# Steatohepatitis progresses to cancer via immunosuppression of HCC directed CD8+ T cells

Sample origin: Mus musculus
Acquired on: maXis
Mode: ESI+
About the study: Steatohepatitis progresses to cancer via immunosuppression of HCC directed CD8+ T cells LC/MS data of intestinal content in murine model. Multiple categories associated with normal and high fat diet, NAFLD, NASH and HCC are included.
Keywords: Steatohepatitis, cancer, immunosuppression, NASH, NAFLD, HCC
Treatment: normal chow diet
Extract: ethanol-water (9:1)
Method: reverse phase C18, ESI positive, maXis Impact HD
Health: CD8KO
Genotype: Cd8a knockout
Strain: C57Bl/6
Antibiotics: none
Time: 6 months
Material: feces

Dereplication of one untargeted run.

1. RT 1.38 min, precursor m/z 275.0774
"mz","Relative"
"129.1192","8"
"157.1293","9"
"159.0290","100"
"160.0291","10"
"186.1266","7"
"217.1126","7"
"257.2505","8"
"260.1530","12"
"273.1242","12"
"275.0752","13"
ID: C10H12N4NaO4+; most likely C10H12N4O4 as [M+Na]+. No structure assigned. This ion alone may not settle the call.
Fragment ions: 275.0752: C10H12N4NaO4+ precursor; 159.0290: C5H4N4NaO+ (C5H8O3 lost)

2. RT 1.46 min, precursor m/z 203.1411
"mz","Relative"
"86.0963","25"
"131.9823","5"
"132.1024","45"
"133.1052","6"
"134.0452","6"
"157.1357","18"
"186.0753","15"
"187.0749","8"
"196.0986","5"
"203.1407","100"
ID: C9H19N2O3+; most likely C9H18N2O3 as [M+H]+. No structure assigned. Likely class: Carboxylic acids and derivatives.
Ranked candidates for C9H18N2O3 [M+H]+: Ala-Leu, CC(C)CC(NC(=O)C(C)N)C(=O)O: 0.26; Ala-Ile, CCC(C)C(NC(=O)C(C)N)C(=O)O: 0.15; H-Beta-Ala-Leu-OH, CC(C)CC(NC(=O)CCN)C(=O)O: 0.09; none of these: 0.50
Fragment ions: 203.1407: C9H19N2O3+ precursor; 157.1357: C8H17N2O+ (CH2O2 lost); 132.1024: C6H14NO2+ (C3H5NO lost); 86.0963: C5H12N+ (C4H7NO3 lost)

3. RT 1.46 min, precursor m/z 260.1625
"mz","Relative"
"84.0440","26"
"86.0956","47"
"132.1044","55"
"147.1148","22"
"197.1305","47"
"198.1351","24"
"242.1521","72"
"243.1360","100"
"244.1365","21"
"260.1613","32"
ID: C11H22N3O4+; most likely C11H21N3O4 as [M+H]+. No structure assigned. Likely class: Carboxylic acids and derivatives.
Fragment ions: 260.1613: C11H22N3O4+ precursor; 243.1360: C11H19N2O4+ (NH3 lost); 242.1521: C11H20N3O3+ (H2O lost); 197.1305: C10H17N2O2+ (CH5NO2 lost); 147.1148: C6H15N2O2+ (C5H7NO2 lost); 86.0956: C5H12N+ (C6H10N2O4 lost); 84.0440: C4H6NO+ (C7H16N2O3 lost)
